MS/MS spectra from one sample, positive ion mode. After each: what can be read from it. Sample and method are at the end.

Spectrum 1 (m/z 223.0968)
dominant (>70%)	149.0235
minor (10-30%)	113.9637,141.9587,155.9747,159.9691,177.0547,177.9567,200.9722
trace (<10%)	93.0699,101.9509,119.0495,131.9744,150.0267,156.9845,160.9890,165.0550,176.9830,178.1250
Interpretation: Diethyl phthalate, CCOC(=O)c1ccccc1C(=O)OCC; C12H14O4, [M+H]+. No standard was run. Confidence 0.93. It comes off at 4.4 min.
Chance of each structure for C12H14O4 [M+H]+: Diethyl phthalate, CCOC(=O)c1ccccc1C(=O)OCC, p=0.93 | something else, p=0.07
Annotated peaks: 177.0547 C10H9O3+ (loss of C2H6O) | 165.0550 C9H9O3+ (loss of C3H6O) | 149.0235 C8H5O3+ (loss of C4H10O) | 119.0495 C8H7O+ | 93.0699 C7H9+

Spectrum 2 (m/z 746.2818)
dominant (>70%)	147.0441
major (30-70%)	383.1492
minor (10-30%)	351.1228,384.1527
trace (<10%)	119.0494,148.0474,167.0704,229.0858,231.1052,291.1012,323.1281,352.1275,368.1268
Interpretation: Likely formula C40H40O13 ([M+NH4]+, ion C40H44NO13+). Confidence 0.99. It comes off at 4.4 min.
Chance of each structure for C40H40O13 [M+NH4]+: COc1cc(C2OC(c3cc(OC)c(O)c(OC)c3)C(COC(=O)C=Cc3ccc(O)cc3)C2COC(=O)C=Cc2ccc(O)cc2)cc(OC)c1O, p=0.30 | COc1cc(C2OC(c3cc(OC)c(O)c(OC)c3)C(COC(=O)C=Cc3ccc(O)cc3)C2COC(=O)C=Cc2ccc(O)cc2)cc(CO)c1O, p=0.07 | something else, p=0.63
Annotated peaks: 383.1492 C22H23O6+ | 368.1268 C24H18NO3+ | 351.1228 C21H19O5+ | 323.1281 C20H19O4+ | 291.1012 C19H15O3+ | 229.0858 C14H13O3+ | 167.0704 C9H11O3+ | 147.0441 C9H7O2+ | 119.0494 C8H7O+

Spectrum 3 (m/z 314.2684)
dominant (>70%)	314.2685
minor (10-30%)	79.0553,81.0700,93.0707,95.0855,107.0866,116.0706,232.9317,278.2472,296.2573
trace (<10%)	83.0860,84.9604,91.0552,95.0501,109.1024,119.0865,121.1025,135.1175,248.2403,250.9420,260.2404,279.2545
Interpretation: Composition C18H36NO3+; not identified further. Confidence 0.99. It comes off at 4.4 min.
Annotated peaks: 314.2685 C18H36NO3+ (precursor) | 296.2573 C18H34NO2+ (loss of H2O) | 278.2472 C18H32NO+ (loss of 2 H2O) | 135.1175 C10H15+ | 119.0865 C9H11+ | 116.0706 C5H10NO2+ | 107.0866 C8H11+ | 95.0855 C7H11+ | 95.0501 C6H7O+ | 93.0707 C7H9+ | 91.0552 C7H7+ | 83.0860 C6H11+ | 81.0700 C6H9+ | 79.0553 C6H7+

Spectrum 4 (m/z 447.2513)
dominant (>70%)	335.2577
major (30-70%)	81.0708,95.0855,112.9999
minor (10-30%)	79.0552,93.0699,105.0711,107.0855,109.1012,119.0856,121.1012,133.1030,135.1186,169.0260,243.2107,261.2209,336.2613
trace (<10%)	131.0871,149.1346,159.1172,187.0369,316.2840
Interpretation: Likely formula C22H39O7P ([M+H]+, ion C22H40O7P+). Confidence 0.98. It comes off at 4.5 min.
Chance of each structure for C22H39O7P [M+H]+: CCC=CCC=CCC=CCCCCCCCC(=O)OCC(O)COP(=O)(O)OC (in silico), p=0.11 | CCC=CCC=CCC=CCCCCCCCC(=O)OC(CO)COP(=O)(O)OC (in silico), p=0.04 | something else, p=0.85
Annotated peaks: 335.2577 C21H35O3+ | 261.2209 C18H29O+ | 243.2107 C18H27+ | 187.0369 C4H12O6P+ | 169.0260 C4H10O5P+ | 159.1172 C12H15+ | 121.1012 C9H13+ | 119.0856 C9H11+ | 112.9999 CH6O4P+ | 109.1012 C8H13+ | 107.0855 C8H11+ | 95.0855 C7H11+ | 93.0699 C7H9+ | 81.0708 C6H9+ | 79.0552 C6H7+

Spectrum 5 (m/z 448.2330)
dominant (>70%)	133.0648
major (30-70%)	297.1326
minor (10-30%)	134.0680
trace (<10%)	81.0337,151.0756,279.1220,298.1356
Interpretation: Likely formula C24H30O7 ([M+NH4]+, ion C24H34NO7+). Confidence 0.91. It comes off at 4.6 min.
Annotated peaks: 297.1326 C15H21O6+ | 279.1220 C15H19O5+ | 151.0756 C9H11O2+ | 133.0648 C9H9O+ | 81.0337 C5H5O+

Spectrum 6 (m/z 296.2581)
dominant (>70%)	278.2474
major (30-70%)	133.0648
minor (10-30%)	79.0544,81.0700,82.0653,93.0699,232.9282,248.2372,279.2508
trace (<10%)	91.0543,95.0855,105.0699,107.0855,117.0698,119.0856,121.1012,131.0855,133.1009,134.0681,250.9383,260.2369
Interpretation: Composition C18H34NO2+; not identified further. Confidence 1.00. It comes off at 4.6 min.
Annotated peaks: 278.2474 C18H32NO+ (loss of H2O) | 260.2369 C18H30N+ (loss of 2 H2O) | 248.2372 C17H30N+ (loss of CH4O2) | 133.1009 C10H13+ | 133.0648 C9H9O+ | 131.0855 C10H11+ | 121.1012 C9H13+ | 119.0856 C9H11+ | 117.0698 C9H9+ | 107.0855 C8H11+ | 105.0699 C8H9+ | 95.0855 C7H11+ | 93.0699 C7H9+ | 91.0543 C7H7+ | 82.0653 C5H8N+ | 81.0700 C6H9+ | 79.0544 C6H7+

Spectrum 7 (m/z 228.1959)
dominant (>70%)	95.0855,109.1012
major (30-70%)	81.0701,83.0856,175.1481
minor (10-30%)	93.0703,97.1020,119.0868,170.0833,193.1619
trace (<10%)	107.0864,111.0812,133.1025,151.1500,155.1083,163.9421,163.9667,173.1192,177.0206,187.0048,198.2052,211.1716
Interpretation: Composition C13H26NO2+; not identified further. Confidence 1.00. It comes off at 4.6 min.
Annotated peaks: 175.1481 C13H19+ (loss of 2 H2O + NH3) | 111.0812 C7H11O+ | 109.1012 C8H13+ | 107.0864 C8H11+ | 97.1020 C7H13+ | 95.0855 C7H11+ | 93.0703 C7H9+ | 83.0856 C6H11+ | 81.0701 C6H9+

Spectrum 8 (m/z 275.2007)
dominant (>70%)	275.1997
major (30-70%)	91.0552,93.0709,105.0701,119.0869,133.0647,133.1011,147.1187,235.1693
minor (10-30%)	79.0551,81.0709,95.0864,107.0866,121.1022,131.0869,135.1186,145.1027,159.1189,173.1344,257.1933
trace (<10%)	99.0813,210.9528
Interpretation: Composition C18H27O2+; not identified further. Likely class: Fatty Acyls. Confidence 1.00. It comes off at 4.6 min.
Annotated peaks: 275.1997 C18H27O2+ (precursor) | 235.1693 C15H23O2+ (loss of C3H4) | 133.1011 C10H13+ | 133.0647 C9H9O+ | 121.1022 C9H13+ | 107.0866 C8H11+ | 105.0701 C8H9+ | 99.0813 C6H11O+ | 95.0864 C7H11+ | 93.0709 C7H9+ | 91.0552 C7H7+ | 81.0709 C6H9+ | 79.0551 C6H7+

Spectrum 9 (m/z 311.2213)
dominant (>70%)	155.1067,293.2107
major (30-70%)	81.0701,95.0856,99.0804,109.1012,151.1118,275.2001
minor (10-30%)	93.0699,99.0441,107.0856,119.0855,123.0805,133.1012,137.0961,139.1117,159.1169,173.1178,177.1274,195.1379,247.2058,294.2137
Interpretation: Composition C18H31O4+; not identified further. Confidence 1.00. It comes off at 4.7 min.
Annotated peaks: 293.2107 C18H29O3+ (loss of H2O) | 275.2001 C18H27O2+ (loss of 2 H2O) | 247.2058 C17H27O+ (loss of CH2O2 + H2O) | 195.1379 C12H19O2+ | 177.1274 C12H17O+ | 173.1178 C9H17O3+ | 159.1169 C12H15+ | 155.1067 C9H15O2+ | 151.1118 C10H15O+ | 139.1117 C9H15O+ | 137.0961 C9H13O+ | 133.1012 C10H13+ | 123.0805 C8H11O+ | 119.0855 C9H11+ | 109.1012 C8H13+ | 107.0856 C8H11+ | 99.0804 C6H11O+ | 99.0441 C5H7O2+ | 95.0856 C7H11+ | 93.0699 C7H9+ | 81.0701 C6H9+

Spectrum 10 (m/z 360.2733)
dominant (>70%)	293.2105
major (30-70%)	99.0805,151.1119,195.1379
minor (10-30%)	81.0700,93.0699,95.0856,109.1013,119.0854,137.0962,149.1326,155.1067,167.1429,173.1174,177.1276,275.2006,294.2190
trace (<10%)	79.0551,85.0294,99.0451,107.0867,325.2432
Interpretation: Likely formula C19H34O5 ([M+NH4]+, ion C19H38NO5+). Confidence 0.99. It comes off at 4.7 min.
Annotated peaks: 294.2190 C18H30O3+• | 293.2105 C18H29O3+ (loss of CH9NO2) | 275.2006 C18H27O2+ (loss of CH11NO3) | 195.1379 C12H19O2+ | 177.1276 C12H17O+ | 173.1174 C9H17O3+ | 167.1429 C11H19O+ | 155.1067 C9H15O2+ | 151.1119 C10H15O+ | 149.1326 C11H17+ | 137.0962 C9H13O+ | 119.0854 C9H11+ | 109.1013 C8H13+ | 99.0805 C6H11O+ | 99.0451 C5H7O2+ | 95.0856 C7H11+ | 93.0699 C7H9+ | 85.0294 C4H5O2+ | 81.0700 C6H9+ | 79.0551 C6H7+

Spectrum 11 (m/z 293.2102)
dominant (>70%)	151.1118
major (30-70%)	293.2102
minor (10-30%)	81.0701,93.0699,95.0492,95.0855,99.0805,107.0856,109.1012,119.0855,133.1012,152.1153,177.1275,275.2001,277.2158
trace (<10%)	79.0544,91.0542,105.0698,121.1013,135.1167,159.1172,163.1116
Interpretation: Composition C18H29O3+; not identified further. Confidence 1.00. It comes off at 4.7 min.
Annotated peaks: 293.2102 C18H29O3+ (precursor) | 275.2001 C18H27O2+ (loss of H2O) | 177.1275 C12H17O+ | 163.1116 C11H15O+ | 159.1172 C12H15+ | 151.1118 C10H15O+ | 135.1167 C10H15+ | 133.1012 C10H13+ | 121.1013 C9H13+ | 119.0855 C9H11+ | 109.1012 C8H13+ | 107.0856 C8H11+ | 105.0698 C8H9+ | 99.0805 C6H11O+ | 95.0855 C7H11+ | 95.0492 C6H7O+ | 93.0699 C7H9+ | 91.0542 C7H7+ | 81.0701 C6H9+ | 79.0544 C6H7+

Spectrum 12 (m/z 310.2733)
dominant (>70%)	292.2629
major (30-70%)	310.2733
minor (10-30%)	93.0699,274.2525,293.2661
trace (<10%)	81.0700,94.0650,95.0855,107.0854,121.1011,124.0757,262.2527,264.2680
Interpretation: Composition C19H36NO2+; not identified further. Confidence 0.99. It comes off at 4.7 min.
Annotated peaks: 310.2733 C19H36NO2+ (precursor) | 292.2629 C19H34NO+ (loss of H2O) | 274.2525 C19H32N+ (loss of 2 H2O) | 264.2680 C18H34N+ (loss of CH2O2) | 262.2527 C18H32N+ (loss of CH4O2) | 124.0757 C7H10NO+ | 121.1011 C9H13+ | 107.0854 C8H11+ | 95.0855 C7H11+ | 94.0650 C6H8N+ | 93.0699 C7H9+ | 81.0700 C6H9+

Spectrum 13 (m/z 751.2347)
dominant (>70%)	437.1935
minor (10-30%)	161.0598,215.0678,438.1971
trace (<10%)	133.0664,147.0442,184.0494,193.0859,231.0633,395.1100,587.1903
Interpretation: Likely formula C40H40O13 ([M+Na]+, ion C40H40NaO13+). Confidence 0.93. It comes off at 4.8 min.
Annotated peaks: 231.0633 C11H12NaO4+ | 215.0678 C11H12NaO3+ | 193.0859 C11H13O3+ | 161.0598 C10H9O2+ | 147.0442 C9H7O2+

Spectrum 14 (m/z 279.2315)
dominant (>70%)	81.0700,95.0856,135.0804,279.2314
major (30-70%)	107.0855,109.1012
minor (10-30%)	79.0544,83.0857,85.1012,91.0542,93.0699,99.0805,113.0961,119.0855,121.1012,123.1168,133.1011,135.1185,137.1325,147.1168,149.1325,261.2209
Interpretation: Composition C18H31O2+; not identified further. Confidence 1.00. It comes off at 4.8 min.
Annotated peaks: 279.2314 C18H31O2+ (precursor) | 261.2209 C18H29O+ (loss of H2O) | 149.1325 C11H17+ | 147.1168 C11H15+ | 137.1325 C10H17+ | 135.0804 C9H11O+ | 133.1011 C10H13+ | 123.1168 C9H15+ | 121.1012 C9H13+ | 119.0855 C9H11+ | 113.0961 C7H13O+ | 109.1012 C8H13+ | 107.0855 C8H11+ | 99.0805 C6H11O+ | 95.0856 C7H11+ | 93.0699 C7H9+ | 91.0542 C7H7+ | 85.1012 C6H13+ | 83.0857 C6H11+ | 81.0700 C6H9+ | 79.0544 C6H7+

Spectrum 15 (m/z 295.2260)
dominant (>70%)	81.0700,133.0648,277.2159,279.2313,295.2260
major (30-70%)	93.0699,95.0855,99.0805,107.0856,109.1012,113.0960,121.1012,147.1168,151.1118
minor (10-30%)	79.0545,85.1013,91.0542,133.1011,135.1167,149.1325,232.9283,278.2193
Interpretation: Composition C18H31O3+; not identified further. Confidence 1.00. It comes off at 4.8 min.
Annotated peaks: 295.2260 C18H31O3+ (precursor) | 277.2159 C18H29O2+ (loss of H2O) | 151.1118 C10H15O+ | 149.1325 C11H17+ | 147.1168 C11H15+ | 135.1167 C10H15+ | 133.1011 C10H13+ | 133.0648 C9H9O+ | 121.1012 C9H13+ | 113.0960 C7H13O+ | 109.1012 C8H13+ | 107.0856 C8H11+ | 99.0805 C6H11O+ | 95.0855 C7H11+ | 93.0699 C7H9+ | 91.0542 C7H7+ | 85.1013 C6H13+ | 81.0700 C6H9+ | 79.0545 C6H7+

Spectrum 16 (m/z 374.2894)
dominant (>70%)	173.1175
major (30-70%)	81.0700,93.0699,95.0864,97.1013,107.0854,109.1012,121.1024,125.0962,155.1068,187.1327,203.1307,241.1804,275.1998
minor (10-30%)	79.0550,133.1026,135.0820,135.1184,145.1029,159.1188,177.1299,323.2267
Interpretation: Composition C20H40NO5+; not identified further. Confidence 0.98. It comes off at 4.8 min.
Annotated peaks: 275.1998 C18H27O2+ (loss of C2H13NO3) | 241.1804 C14H25O3+ | 203.1307 C13H17NO+• | 187.1327 C10H19O3+ | 173.1175 C9H17O3+ | 155.1068 C9H15O2+ | 125.0962 C8H13O+ | 109.1012 C8H13+ | 107.0854 C8H11+ | 97.1013 C7H13+ | 95.0864 C7H11+ | 93.0699 C7H9+ | 81.0700 C6H9+ | 79.0550 C6H7+

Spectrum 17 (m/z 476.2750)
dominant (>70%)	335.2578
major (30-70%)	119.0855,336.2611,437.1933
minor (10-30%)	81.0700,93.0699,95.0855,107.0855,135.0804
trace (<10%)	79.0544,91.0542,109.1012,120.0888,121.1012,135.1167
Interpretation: Fragments are those of a lysophosphatidylethanolamine. Mass fits LPE 18:3, C23H42NO7P, as [M+H]+. It comes off at 4.8 min.
Annotated peaks: 335.2578 C21H35O3+ | 135.1167 C10H15+ | 135.0804 C9H11O+ | 121.1012 C9H13+ | 119.0855 C9H11+ | 109.1012 C8H13+ | 107.0855 C8H11+ | 95.0855 C7H11+ | 93.0699 C7H9+ | 91.0542 C7H7+ | 81.0700 C6H9+ | 79.0544 C6H7+

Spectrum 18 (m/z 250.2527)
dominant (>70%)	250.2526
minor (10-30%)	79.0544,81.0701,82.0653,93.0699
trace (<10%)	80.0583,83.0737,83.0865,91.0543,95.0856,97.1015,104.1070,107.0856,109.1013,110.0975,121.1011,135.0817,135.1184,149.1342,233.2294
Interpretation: Composition C17H32N+; not identified further. Confidence 0.99. It comes off at 4.9 min.
Annotated peaks: 250.2526 C17H32N+ (precursor) | 121.1011 C9H13+ | 110.0975 C7H12N+ | 109.1013 C8H13+ | 107.0856 C8H11+ | 97.1015 C7H13+ | 95.0856 C7H11+ | 93.0699 C7H9+ | 91.0543 C7H7+ | 83.0865 C6H11+ | 82.0653 C5H8N+ | 81.0701 C6H9+ | 79.0544 C6H7+

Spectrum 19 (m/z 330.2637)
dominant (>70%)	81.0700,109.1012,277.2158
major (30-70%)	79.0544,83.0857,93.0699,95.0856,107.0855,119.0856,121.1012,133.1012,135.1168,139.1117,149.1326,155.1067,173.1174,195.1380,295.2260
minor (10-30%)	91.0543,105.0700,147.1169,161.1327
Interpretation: Likely formula C18H32O4 ([M+NH4]+, ion C18H36NO4+). Confidence 0.96. It comes off at 4.9 min.
Annotated peaks: 295.2260 C18H31O3+ (loss of H2O + NH3) | 277.2158 C18H29O2+ (loss of 2 H2O + NH3) | 173.1174 C9H17O3+ | 161.1327 C12H17+ | 155.1067 C9H15O2+ | 149.1326 C11H17+ | 147.1169 C11H15+ | 139.1117 C9H15O+ | 135.1168 C10H15+ | 133.1012 C10H13+ | 121.1012 C9H13+ | 119.0856 C9H11+ | 109.1012 C8H13+ | 107.0855 C8H11+ | 105.0700 C8H9+ | 95.0856 C7H11+ | 93.0699 C7H9+ | 91.0543 C7H7+ | 83.0857 C6H11+ | 81.0700 C6H9+ | 79.0544 C6H7+

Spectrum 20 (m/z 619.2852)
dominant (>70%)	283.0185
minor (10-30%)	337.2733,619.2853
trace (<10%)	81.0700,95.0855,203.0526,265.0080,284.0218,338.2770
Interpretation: [M+Na]+ of LPI 18:2, C27H49O12P. Confidence 0.92. It comes off at 4.9 min.
Annotated peaks: 619.2853 C27H49NaO12P+ (precursor) | 283.0185 C6H13NaO9P+ | 265.0080 C6H11NaO8P+ | 203.0526 C6H12NaO6+ | 95.0855 C7H11+ | 81.0700 C6H9+

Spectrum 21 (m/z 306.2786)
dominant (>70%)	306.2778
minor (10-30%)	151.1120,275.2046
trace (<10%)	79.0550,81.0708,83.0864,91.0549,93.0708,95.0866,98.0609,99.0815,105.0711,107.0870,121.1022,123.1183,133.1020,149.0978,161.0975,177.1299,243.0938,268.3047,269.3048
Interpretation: Composition C20H36NO+; not identified further. Possibly formed in the source. Confidence 0.98. It comes off at 4.9 min.
Annotated peaks: 306.2778 C20H36NO+ (precursor) | 151.1120 C10H15O+ | 133.1020 C10H13+ | 121.1022 C9H13+ | 99.0815 C6H11O+ | 98.0609 C5H8NO+ | 95.0866 C7H11+ | 93.0708 C7H9+ | 91.0549 C7H7+ | 83.0864 C6H11+ | 81.0708 C6H9+ | 79.0550 C6H7+

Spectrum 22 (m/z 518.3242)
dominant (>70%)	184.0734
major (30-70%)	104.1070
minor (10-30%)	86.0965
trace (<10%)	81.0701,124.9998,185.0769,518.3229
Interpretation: lysophosphatidylcholine; LPC 18:3; C26H48NO7P; [M+H]+. It comes off at 4.9 min.
Annotated peaks: 518.3229 C26H49NO7P+ (precursor) | 184.0734 C5H15NO4P+ | 124.9998 C2H6O4P+ | 104.1070 C5H14NO+ | 86.0965 C5H12N+ | 81.0701 C6H9+

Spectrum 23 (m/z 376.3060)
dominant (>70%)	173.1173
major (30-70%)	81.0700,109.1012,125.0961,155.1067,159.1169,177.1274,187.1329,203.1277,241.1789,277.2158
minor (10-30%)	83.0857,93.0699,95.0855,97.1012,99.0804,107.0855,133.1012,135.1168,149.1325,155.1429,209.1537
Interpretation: Likely formula C20H38O5 ([M+NH4]+, ion C20H42NO5+). Confidence 0.96. It comes off at 5.0 min.
Annotated peaks: 277.2158 C18H29O2+ (loss of C2H13NO3) | 203.1277 C10H19O4+ | 187.1329 C10H19O3+ | 177.1274 C12H17O+ | 173.1173 C9H17O3+ | 159.1169 C12H15+ | 155.1429 C10H19O+ | 155.1067 C9H15O2+ | 149.1325 C11H17+ | 135.1168 C10H15+ | 133.1012 C10H13+ | 125.0961 C8H13O+ | 109.1012 C8H13+ | 107.0855 C8H11+ | 99.0804 C6H11O+ | 97.1012 C7H13+ | 95.0855 C7H11+ | 93.0699 C7H9+ | 83.0857 C6H11+ | 81.0700 C6H9+

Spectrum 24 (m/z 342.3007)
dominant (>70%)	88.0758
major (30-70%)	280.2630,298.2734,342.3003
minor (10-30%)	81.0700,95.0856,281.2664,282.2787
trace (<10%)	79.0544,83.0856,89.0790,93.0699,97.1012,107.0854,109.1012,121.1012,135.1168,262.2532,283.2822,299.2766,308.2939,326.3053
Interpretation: Composition C20H40NO3+; not identified further. Confidence 0.97. It comes off at 5.0 min.
Annotated peaks: 342.3003 C20H40NO3+ (precursor) | 298.2734 C18H36NO2+ (loss of C2H4O) | 282.2787 C18H36NO+ (loss of C2H4O2) | 280.2630 C18H34NO+ (loss of C2H6O2) | 262.2532 C18H32N+ (loss of C2H8O3) | 135.1168 C10H15+ | 121.1012 C9H13+ | 109.1012 C8H13+ | 107.0854 C8H11+ | 97.1012 C7H13+ | 95.0856 C7H11+ | 93.0699 C7H9+ | 88.0758 C4H10NO+ | 83.0856 C6H11+ | 81.0700 C6H9+ | 79.0544 C6H7+

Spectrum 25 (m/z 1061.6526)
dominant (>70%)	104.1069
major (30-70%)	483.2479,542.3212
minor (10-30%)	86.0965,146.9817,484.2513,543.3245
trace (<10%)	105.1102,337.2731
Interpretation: Composition C52H100N2NaO14P2+; not identified further. Confidence 0.91. It comes off at 5.0 min.
Annotated peaks: 146.9817 C2H5NaO4P+ | 104.1069 C5H14NO+ | 86.0965 C5H12N+

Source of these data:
Sample origin: Zea mays
Mass spectrometer: Q-Exactive
Study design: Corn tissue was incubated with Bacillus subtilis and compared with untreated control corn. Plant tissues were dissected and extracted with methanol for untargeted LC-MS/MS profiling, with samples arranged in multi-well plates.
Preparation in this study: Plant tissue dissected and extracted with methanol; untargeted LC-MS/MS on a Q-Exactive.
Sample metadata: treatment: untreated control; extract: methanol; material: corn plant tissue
Study: Corn-Bacillus Interaction V
Keywords: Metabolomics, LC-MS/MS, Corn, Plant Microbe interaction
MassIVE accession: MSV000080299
